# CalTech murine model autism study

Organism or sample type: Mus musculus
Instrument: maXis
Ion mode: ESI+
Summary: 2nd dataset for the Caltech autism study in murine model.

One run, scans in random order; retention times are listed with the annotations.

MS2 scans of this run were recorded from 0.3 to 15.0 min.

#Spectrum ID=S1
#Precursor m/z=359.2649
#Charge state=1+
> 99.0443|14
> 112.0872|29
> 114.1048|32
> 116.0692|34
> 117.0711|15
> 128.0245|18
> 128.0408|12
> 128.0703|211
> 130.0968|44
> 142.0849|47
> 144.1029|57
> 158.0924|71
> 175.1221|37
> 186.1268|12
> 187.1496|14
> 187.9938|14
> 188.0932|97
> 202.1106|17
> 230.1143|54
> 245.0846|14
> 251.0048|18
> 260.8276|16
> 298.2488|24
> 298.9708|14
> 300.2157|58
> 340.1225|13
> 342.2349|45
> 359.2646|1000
Fragment formulas: 300.2157 C16H30NO4+, 158.0924 C6H12N3O2+, 142.0849 C7H12NO2+, 128.0703 C6H10NO2+. Formula C17H34N4O4 ([M+H]+), rings plus double bonds: 3. No structure assigned. RT = 2.5 min

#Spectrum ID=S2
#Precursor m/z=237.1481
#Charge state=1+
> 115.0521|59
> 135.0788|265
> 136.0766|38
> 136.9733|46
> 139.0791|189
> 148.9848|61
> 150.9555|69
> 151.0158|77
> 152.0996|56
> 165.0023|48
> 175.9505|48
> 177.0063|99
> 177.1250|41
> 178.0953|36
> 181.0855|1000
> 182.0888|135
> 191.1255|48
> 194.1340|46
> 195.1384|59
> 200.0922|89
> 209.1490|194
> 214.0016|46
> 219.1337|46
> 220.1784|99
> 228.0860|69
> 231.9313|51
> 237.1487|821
Ion formula C14H21O3+; adduct and structure open. Confidence 0.93. RT = 3.0 min

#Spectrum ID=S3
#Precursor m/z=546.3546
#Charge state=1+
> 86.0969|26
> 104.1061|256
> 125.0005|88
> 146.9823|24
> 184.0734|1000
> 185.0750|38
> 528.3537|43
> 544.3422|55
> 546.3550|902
Fragment formulas: 184.0734 C5H15NO4P+, 104.1061 C5H14NO+. Ion C28H53NO7P+, likely [M+H]+ of C28H52NO7P; structure open. Class: Glycerophospholipids. Confidence 0.99. RT = 4.5 min

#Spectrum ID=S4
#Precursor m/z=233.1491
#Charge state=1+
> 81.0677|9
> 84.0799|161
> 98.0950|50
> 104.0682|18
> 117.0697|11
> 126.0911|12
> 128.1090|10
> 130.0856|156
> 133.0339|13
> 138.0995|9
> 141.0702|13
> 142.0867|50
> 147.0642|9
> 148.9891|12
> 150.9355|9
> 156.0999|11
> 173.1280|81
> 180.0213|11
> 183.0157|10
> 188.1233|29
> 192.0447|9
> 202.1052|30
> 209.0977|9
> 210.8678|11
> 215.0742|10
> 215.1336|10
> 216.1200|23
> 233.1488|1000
Assigned ions: 173.1280 C8H17N2O2+, 130.0856 C6H12NO2+, 84.0799 C5H10N+. Ion C10H21N2O4+, likely [M+H]+ of C10H20N2O4; structure open. Class: Carboxylic acids and derivatives. Confidence 0.90. RT = 2.5 min

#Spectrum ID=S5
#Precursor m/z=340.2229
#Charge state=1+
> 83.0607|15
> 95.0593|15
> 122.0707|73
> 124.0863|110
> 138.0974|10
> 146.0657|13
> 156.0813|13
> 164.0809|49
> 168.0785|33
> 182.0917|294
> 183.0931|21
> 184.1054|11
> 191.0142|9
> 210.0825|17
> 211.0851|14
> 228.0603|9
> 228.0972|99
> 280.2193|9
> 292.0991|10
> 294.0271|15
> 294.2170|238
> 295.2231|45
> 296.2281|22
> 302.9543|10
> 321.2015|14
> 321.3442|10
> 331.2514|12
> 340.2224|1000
Main product ions: 294.2170 C16H28N3O2+, 182.0917 C8H12N3O2+, 124.0863 C6H10N3+. Ion C17H30N3O4+, likely [M+H]+ of C17H29N3O4; structure open. Class: Carboxylic acids and derivatives. Confidence 0.95. RT = 2.4 min.
Chance of each structure for C17H29N3O4 [M+H]+: 20% CCCCCCCCOC(=O)CCNC(Cc1cnc[nH]1)C(=O)O (in silico); 80% something else

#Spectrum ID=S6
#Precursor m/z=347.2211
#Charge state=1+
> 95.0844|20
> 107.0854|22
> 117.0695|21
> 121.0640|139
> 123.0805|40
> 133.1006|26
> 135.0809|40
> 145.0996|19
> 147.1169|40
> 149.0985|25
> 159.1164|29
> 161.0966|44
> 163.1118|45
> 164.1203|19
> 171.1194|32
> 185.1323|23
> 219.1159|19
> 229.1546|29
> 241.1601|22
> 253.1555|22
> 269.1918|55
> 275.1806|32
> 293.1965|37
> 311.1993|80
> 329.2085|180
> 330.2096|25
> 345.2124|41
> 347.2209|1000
Ion formula C21H31O4+; adduct and structure open. Class: Steroids and steroid derivatives. Confidence 1.00. RT = 2.8 min.
Chance of each structure for C21H30O4 [M+H]+: 10% 21-Deoxycortisol, CC(=O)C1(O)CCC2C3CCC4=CC(=O)CCC4(C)C3C(O)CC21C; 9% Corticosterone, CC12CCC(=O)C=C1CCC1C2C(O)CC2(C)C(C(=O)CO)CCC12; 5% 19-Hydroxydeoxycorticosterone, CC12CCC3C(CCC4=CC(=O)CCC43CO)C1CCC2C(=O)CO; 76% something else

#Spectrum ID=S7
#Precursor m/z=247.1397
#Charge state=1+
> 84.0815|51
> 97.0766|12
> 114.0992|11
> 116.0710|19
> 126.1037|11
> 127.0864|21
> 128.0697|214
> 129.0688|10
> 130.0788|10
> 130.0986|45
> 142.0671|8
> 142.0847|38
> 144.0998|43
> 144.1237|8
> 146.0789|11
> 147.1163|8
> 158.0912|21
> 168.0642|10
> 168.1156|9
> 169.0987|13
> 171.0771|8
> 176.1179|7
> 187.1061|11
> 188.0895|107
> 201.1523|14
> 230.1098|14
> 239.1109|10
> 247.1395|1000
Fragment formulas: 158.0912 C6H12N3O2+, 128.0697 C6H10NO2+. Ion C9H19N4O4+, likely [M+H]+ of C9H18N4O4; structure open. Class: Carboxylic acids and derivatives. Confidence 0.92. RT = 2.5 min

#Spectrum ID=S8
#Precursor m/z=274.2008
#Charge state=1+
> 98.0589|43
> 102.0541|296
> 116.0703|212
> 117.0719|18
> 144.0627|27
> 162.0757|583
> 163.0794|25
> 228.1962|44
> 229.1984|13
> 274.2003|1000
Fragment formulas: 162.0757 C6H12NO4+, 116.0703 C5H10NO2+, 102.0541 C4H8NO2+, 98.0589 C5H8NO+. Ion C14H28NO4+, likely [M+H]+ of C14H27NO4; structure open. Class: Carboxylic acids and derivatives. Confidence 0.96. RT = 2.7 min

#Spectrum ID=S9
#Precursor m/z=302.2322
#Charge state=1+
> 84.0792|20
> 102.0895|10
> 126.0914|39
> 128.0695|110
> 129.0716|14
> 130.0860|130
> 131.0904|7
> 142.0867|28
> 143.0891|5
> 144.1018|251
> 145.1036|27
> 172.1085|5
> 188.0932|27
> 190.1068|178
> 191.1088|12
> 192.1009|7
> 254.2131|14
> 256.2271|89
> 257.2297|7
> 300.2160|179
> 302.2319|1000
Fragments: 190.1068 C8H16NO4+, 144.1018 C7H14NO2+, 130.0860 C6H12NO2+, 128.0695 C6H10NO2+. Ion formula C16H32NO4+; adduct and structure open. Class: Carboxylic acids and derivatives. Confidence 0.97. RT = 2.9 min

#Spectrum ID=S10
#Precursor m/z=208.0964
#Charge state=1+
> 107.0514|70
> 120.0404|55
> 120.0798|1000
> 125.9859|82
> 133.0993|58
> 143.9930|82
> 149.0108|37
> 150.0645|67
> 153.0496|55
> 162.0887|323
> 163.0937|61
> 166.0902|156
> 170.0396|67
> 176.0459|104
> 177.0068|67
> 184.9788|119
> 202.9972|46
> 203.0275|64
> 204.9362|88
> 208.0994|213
Ion C11H14NO3+, likely [M+H]+ of C11H13NO3; structure open. Confidence 0.92. RT = 2.2 min.
Chance of each structure for C11H13NO3 [M+H]+: 39% N-acetylphenylalanine, CC(=O)NC(Cc1ccccc1)C(=O)O; 61% something else

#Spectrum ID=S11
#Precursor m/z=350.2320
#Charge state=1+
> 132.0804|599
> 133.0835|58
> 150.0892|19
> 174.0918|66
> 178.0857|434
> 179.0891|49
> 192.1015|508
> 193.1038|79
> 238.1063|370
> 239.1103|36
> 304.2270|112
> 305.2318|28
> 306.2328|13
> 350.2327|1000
Peaks explained: 192.1015 C11H14NO2+, 178.0857 C10H12NO2+, 132.0804 C9H10N+. Ion C20H32NO4+, likely [M+H]+ of C20H31NO4; structure open. Class: Carboxylic acids and derivatives. Confidence 0.98. RT = 3.1 min.
Chance of each structure for C20H31NO4 [M+H]+: 16% CCCCC(CC)COC(=O)CCNC(Cc1ccccc1)C(=O)O (in silico); 84% something else

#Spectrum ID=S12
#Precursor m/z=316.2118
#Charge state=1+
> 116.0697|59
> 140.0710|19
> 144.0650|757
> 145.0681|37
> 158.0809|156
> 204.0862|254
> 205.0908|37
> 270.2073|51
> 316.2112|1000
Peaks explained: 204.0862 C8H14NO5+, 158.0809 C7H12NO3+, 144.0650 C6H10NO3+, 116.0697 C5H10NO2+. Ion C16H30NO5+, likely [M+H]+ of C16H29NO5; structure open. Class: Carboxylic acids and derivatives. Confidence 0.99. RT = 2.7 min

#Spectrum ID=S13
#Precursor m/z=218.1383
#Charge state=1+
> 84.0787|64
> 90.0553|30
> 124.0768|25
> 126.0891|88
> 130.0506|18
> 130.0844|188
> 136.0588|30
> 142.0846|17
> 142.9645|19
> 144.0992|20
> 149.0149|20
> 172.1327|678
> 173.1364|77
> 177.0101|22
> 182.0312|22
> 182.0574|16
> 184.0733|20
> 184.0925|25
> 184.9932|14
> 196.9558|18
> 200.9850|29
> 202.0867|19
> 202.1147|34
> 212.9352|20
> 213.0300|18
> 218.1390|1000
Ion formula C10H20NO4+; adduct and structure open. Class: Carboxylic acids and derivatives. Confidence 1.00. RT = 1.7 min

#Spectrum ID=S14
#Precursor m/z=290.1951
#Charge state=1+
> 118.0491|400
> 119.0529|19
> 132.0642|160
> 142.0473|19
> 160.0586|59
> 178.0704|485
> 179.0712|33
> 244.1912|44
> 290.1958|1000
Main product ions: 178.0704 C6H12NO5+, 132.0642 C5H10NO3+, 118.0491 C4H8NO3+. Ion C14H28NO5+, likely [M+H]+ of C14H27NO5; structure open. Class: Carboxylic acids and derivatives. Confidence 0.98. RT = 2.6 min

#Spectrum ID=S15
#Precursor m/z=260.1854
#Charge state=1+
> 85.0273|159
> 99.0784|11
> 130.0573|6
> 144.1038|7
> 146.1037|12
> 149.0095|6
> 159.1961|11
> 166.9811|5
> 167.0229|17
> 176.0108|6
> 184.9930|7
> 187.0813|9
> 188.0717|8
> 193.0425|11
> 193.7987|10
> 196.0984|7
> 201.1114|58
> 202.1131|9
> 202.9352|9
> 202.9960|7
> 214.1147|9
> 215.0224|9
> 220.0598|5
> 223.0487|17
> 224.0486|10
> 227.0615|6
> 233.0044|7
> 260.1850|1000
Fragment formulas: 201.1114 C10H17O4+, 85.0273 C4H5O2+. Ion formula C13H26NO4+; adduct and structure open. Class: Fatty Acyls. Confidence 1.00. RT = 2.2 min

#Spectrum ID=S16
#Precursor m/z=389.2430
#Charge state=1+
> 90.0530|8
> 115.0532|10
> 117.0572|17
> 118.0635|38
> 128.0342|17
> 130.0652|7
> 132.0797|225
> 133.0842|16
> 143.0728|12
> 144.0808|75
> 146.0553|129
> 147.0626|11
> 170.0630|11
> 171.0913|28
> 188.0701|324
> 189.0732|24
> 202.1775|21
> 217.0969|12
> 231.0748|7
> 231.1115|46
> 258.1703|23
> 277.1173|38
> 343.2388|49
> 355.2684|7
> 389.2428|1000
Peaks explained: 277.1173 C14H17N2O4+, 231.1115 C13H15N2O2+, 188.0701 C11H10NO2+, 171.0913 C11H11N2+, 144.0808 C10H10N+, 132.0797 C9H10N+. Ion C22H33N2O4+, likely [M+H]+ of C22H32N2O4; structure open. Class: Carboxylic acids and derivatives. Confidence 0.98. RT = 3.1 min.
Chance of each structure for C22H32N2O4 [M+H]+: 9% CCCCCCCCOC(=O)CCNC(Cc1c[nH]c2ccccc12)C(=O)O (in silico); 8% CCCCC(CC)COC(=O)CCNC(Cc1c[nH]c2ccccc12)C(=O)O (in silico); 83% something else

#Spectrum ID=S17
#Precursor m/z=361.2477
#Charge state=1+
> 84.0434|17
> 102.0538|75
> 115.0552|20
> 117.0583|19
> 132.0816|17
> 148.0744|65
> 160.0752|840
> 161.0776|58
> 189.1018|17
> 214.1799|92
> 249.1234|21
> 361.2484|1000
Peaks explained: 214.1799 C12H24NO2+, 160.0752 C10H10NO+, 148.0744 C9H10NO+, 102.0538 C4H8NO2+. Ion C21H33N2O3+, likely [M+H]+ of C21H32N2O3; structure open. Class: Indoles and derivatives. Confidence 0.99. RT = 2.9 min.
Chance of each structure for C21H32N2O3 [M+H]+: 9% CCCCCCCCOC(=O)CCNCCc1c[nH]c2ccc(O)cc12 (in silico); 8% CCCCC(CC)COC(=O)CCNCCc1c[nH]c2ccc(O)cc12 (in silico); 83% something else
